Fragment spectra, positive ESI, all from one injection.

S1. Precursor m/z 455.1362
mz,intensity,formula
316.1160,21,
265.0263,50,
245.0804,27,
240.0338,51,
239.0284,344,C15H8ClO+
238.0342,164,
237.0320,999,
218.1152,23,
211.0346,42,C8H7N2O5+
209.0350,67,
192.1229,42,
191.1173,219,C11H15N2O+ (*N1CC2CC(C1)c1cccc(=O)n1C2)
174.0677,28,C8H13ClNO+
158.0715,25,
148.0766,54,C9H10NO+
Interpretation: C24H23ClN2O5, [M+H]+, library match (level 2). SMILES c1(OC)cc2oc(=O)c(CC(=O)N3CC4CC(C3)c3cccc(=O)n3C4)c(C)c2cc1Cl. Class: Alkaloids and derivatives > Lupin alkaloids. It comes off at 4.3 min.

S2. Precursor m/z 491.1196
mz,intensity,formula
477.1766,132,
448.8453,175,
376.8136,162,
338.2414,102,
336.0997,64,C17H19ClNO4+
335.1043,128,
330.1711,162,
321.0875,120,
319.2220,128,
314.8878,171,
311.8999,188,
307.1028,209,
283.1624,149,
282.9013,137,
281.1865,149,
268.1578,179,
267.3273,55,
254.1514,154,
194.0551,260,
193.0837,128,C6H13N2O5+
193.0516,999,
192.9842,196,
178.0193,205,
167.1988,38,
163.0419,235,
150.0336,184,
136.0739,184,
122.0311,166,
117.9953,175,
112.9544,51,
109.0313,256,
Interpretation: C23H23ClN2O8, seen as [M+H]+; assigned to COc1cc(OC)c(NC(=O)C2CCC(=O)N2C2OC(=O)c3c2ccc(OC)c3OC)cc1Cl. Likely class: Carboxylic acids and derivatives. Estimated probability 1.00. It comes off at 4.6 min.
Chance of each structure for C23H23ClN2O8 [M+H]+: 1.00 COc1cc(OC)c(NC(=O)C2CCC(=O)N2C2OC(=O)c3c2ccc(OC)c3OC)cc1Cl; 0.00 other

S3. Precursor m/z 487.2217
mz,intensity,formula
487.2208,37,precursor
298.1180,31,
297.1132,65,C18H17O4+ (*C(=O)Cc1c(C)c2cc3c(C(C)(C)C)coc3cc2oc1=O)
271.1275,26,C12H19N2O5+
271.1212,23,
270.1203,205,
269.1182,999,C17H17O3+ (*Cc1c(C)c2cc3c(C(C)(C)C)coc3cc2oc1=O)
241.1241,23,C16H17O2+
193.1228,24,
192.1208,22,
191.1189,152,C11H15N2O+ (*N1CC2CC(C1)c1cccc(=O)n1C2)
Interpretation: Level 2: C29H30N2O5 | [M+H]+ | Cc1c(CC(=O)N2CC3CC(C2)c2cccc(=O)n2C3)c(=O)oc2cc3occ(C(C)(C)C)c3cc12. Class: Coumarins and derivatives. It comes off at 5.1 min.

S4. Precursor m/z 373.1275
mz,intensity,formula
373.1272,115,precursor
358.1039,63,
357.0906,57,
345.0928,167,
344.0836,282,
343.0814,999,C18H15O7+
329.0597,53,
328.0598,79,
326.0663,59,
325.0712,90,C18H13O6+
324.0626,58,
315.0916,70,
315.0519,81,
313.0728,88,C17H13O6+
301.0627,60,
300.0634,139,
300.0595,205,
299.0558,184,C16H11O6+
298.0788,60,
297.0766,213,C17H13O5+
285.0381,151,C15H9O6+
284.0744,55,
282.0511,60,
271.0609,155,C15H11O5+
244.0785,58,
241.0521,60,
229.0574,68,
229.0375,92,
227.0728,82,C14H11O3+
211.0219,145,C9H7O6+
193.0179,76,
183.0314,361,C8H7O5+
168.0080,140,
135.0430,128,C8H7O2+
133.0656,89,C9H9O+
127.0378,89,C6H7O3+
Interpretation: [M+H]+ of C20H20O7. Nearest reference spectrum Tangeritin, COc1ccc(-c2cc(=O)c3c(OC)c(OC)c(OC)c(OC)c3o2)cc1; the fit is partial, so an isomer is as likely. (Phenylpropanoids and polyketides > Flavonoids). It comes off at 5.2 min.

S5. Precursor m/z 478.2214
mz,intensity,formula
433.2225,84,
432.2183,111,C27H30NO4+
339.1415,40,
338.1387,158,C20H20NO4+ (*NC(=O)C(C)Oc1cc2oc(=O)cc(-c3ccccc3)c2cc1CC)
322.1153,22,
321.1116,56,C20H17O4+ (*C(=O)C(C)Oc1cc2oc(=O)cc(-c3ccccc3)c2cc1CC)
294.1226,140,
293.1182,567,C19H17O3+ (*C(C)Oc1cc2oc(=O)cc(-c3ccccc3)c2cc1CC)
269.1103,29,
268.1054,238,
267.1020,999,C17H15O3+ (*Oc1cc2oc(=O)cc(-c3ccccc3)c2cc1CC)
266.0899,34,
265.0872,155,C17H13O3+ (*Oc1cc2oc(=O)cc(-c3ccccc3)c2cc1CC)
211.1105,30,C15H15O+
195.0788,30,C14H11O+
194.1157,52,
168.1353,31,
167.1306,166,
166.1249,38,C10H16NO+
152.1042,23,
140.1071,135,C8H14NO+
138.1269,46,C9H16N+
112.1114,50,C7H14N+
111.1060,26,
95.0851,34,C7H11+
Interpretation: Level 2: 4-[[[(2S)-2-(6-ethyl-2-oxo-4-phenylchromen-7-yl)oxypropanoyl]amino]methyl]cyclohexane-1-carboxylic acid | C28H31NO6 | [M+H]+ | c12cc(CC)c(OC(C)C(=O)NCC3CCC(C(=O)O)CC3)cc1oc(=O)cc2-c1ccccc1 A positional isomer or stereoisomer could give the same spectrum. Compound class: Neoflavonoids. It comes off at 5.4 min.

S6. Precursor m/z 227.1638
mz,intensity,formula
212.1398,84,
211.1235,64,
198.1140,77,
184.0841,113,
178.1325,73,
177.1325,69,
172.0943,75,
168.0804,69,
157.0805,62,
154.1284,104,
153.1271,999,C10H17O+
151.1131,128,C10H15O+
150.1373,91,
149.1315,146,C11H17+
145.1022,75,C11H13+
135.1170,171,C10H15+
133.1003,73,C10H13+
131.0940,77,
128.9470,77,
123.0780,73,
122.0621,64,
121.1009,82,C9H13+
117.0709,77,C9H9+
111.0812,128,C7H11O+
109.1021,66,C8H13+
109.0657,268,C7H9O+
107.0847,120,C8H11+
105.0716,264,C8H9+
103.9483,66,
98.0691,104,
97.0648,791,C6H9O+
95.0832,91,
Interpretation: C13H23O3+; most likely C13H22O3 as [M+H]+. No structure assigned. Estimated probability 0.91. It comes off at 5.4 min.
Chance of each structure for C13H22O3 [M+H]+: 0.25 Methyl dihydrojasmonate, CCCCCC1C(=O)CCC1CC(=O)OC; 0.09 (3-oxo-2-pentylcyclopentyl) propanoate, CCCCCC1C(=O)CCC1OC(=O)CC; 0.06 methyl 2-(2-butyl-4-methyl-3-oxocyclopentyl)acetate, CCCCC1C(=O)C(C)CC1CC(=O)OC; 0.60 other

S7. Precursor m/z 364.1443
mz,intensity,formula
210.0906,49,
199.1214,34,C13H15N2+
195.0544,101,C12H7N2O+
187.0418,36,
185.0727,61,
182.0966,131,
172.1044,53,
171.0995,154,
170.0962,999,
170.0419,34,
169.8083,46,
169.0863,139,
168.0786,55,C7H10N3O2+
167.0714,57,
158.0979,58,
156.0740,114,
155.0736,369,
154.0667,151,
153.0671,154,C7H9N2O2+
152.0670,36,
145.0325,35,
144.0802,122,C10H10N+
143.0855,136,
140.0496,32,
130.1044,38,
130.0649,54,
129.0700,57,
128.0593,125,
127.9904,35,
127.0599,44,
118.9312,40,
116.9556,39,
115.9118,37,
110.1001,39,
103.0532,44,C8H7+
101.9510,35,
Interpretation: [M+H]+ of C21H18FN3O2; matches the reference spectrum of CCC1c2[nH]c3ccccc3c2Cc2c(O)n(-c3ccc(F)cc3)c(=O)n21. A positional isomer or stereoisomer could give the same spectrum. It comes off at 5.5 min.

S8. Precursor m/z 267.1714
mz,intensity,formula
251.8534,152,
223.1858,64,
183.1158,177,C7H20O3P+
180.0449,144,
98.9833,999,H4O4P+
Interpretation: Ion formula C12H28O4P+; adduct and structure open. Estimated probability 0.93. It comes off at 5.8 min.
Chance of each structure for C12H27O4P [M+H]+: 0.10 Triisobutyl phosphate, CC(C)COP(=O)(OCC(C)C)OCC(C)C; 0.05 Tributyl phosphate, CCCCOP(=O)(OCCCC)OCCCC; 0.85 other

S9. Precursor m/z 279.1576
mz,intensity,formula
244.8807,24,
180.9461,22,
167.0249,26,
152.1089,20,
151.0316,32,
150.0276,127,
149.0681,23,
149.0234,999,C8H5O3+
148.9830,28,
133.9949,29,
123.0282,31,
122.0231,28,
121.0295,103,C7H5O2+
117.9263,25,
104.9858,21,
Interpretation: C16H23O4+; most likely C16H22O4 as [M+H]+. No structure assigned. Likely class: Benzene and substituted derivatives. Estimated probability 0.93. It comes off at 6.3 min.
Chance of each structure for C16H22O4 [M+H]+: 0.43 Dibutyl phthalate, CCCCOC(=O)c1ccccc1C(=O)OCCCC; 0.06 Diisobutyl phthalate, CC(C)COC(=O)c1ccccc1C(=O)OCC(C)C; 0.51 other

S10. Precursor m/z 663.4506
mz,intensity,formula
663.4605,151,precursor
661.4733,147,
609.3954,52,
608.3948,126,
607.3919,176,C38H56O4P+
607.2463,47,
557.2999,51,
552.3301,225,
551.3284,666,C34H48O4P+
549.3417,62,
496.2677,422,
495.2650,999,C30H40O4P+
440.2115,113,
439.2051,691,C26H32O4P+
424.3481,50,
385.1698,46,
385.1436,53,
384.1382,130,
383.1412,559,C22H24O4P+
374.4448,58,
363.1562,72,
328.0895,47,
327.0794,274,
307.1082,87,
291.2031,48,
268.0468,49,
255.1486,45,
251.0469,108,
241.0577,48,
225.0714,174,
207.0711,88,
179.0711,45,
151.0769,48,
147.1190,93,
129.9885,55,
111.0481,48,
Interpretation: Level 3: C42H63O4P | [M+H]+ | Tris(2,4-di-tert-butylphenyl)phosphate or isomer | CC(C)(C)c1ccc(OP(=O)(Oc2ccc(C(C)(C)C)cc2C(C)(C)C)Oc2ccc(C(C)(C)C)cc2C(C)(C)C)c(C(C)(C)C)c1. Belongs to Organic phosphoric acids and derivatives. It comes off at 8.7 min.

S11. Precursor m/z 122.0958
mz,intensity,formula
122.0946,177,
107.0988,158,
107.0723,999,
106.0919,201,
106.0641,970,C7H8N+
105.9751,100,
103.9563,249,
95.9155,182,
Interpretation: C8H12N+; most likely C8H11N as [M+H]+. No structure assigned. Estimated probability 0.96. It comes off at 9.0 min.
Chance of each structure for C8H11N [M+H]+: 0.35 N,N-Dimethylaniline, CN(C)c1ccccc1; 0.11 2,4,6-Trimethylpyridine, Cc1cc(C)nc(C)c1; 0.54 other

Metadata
Mass spectrometer: maXis
Method: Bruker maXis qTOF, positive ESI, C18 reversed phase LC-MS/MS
Material: natural product library compound MLS001140934
Run type: standard
Dataset: NIH Natural Products Library
Accession: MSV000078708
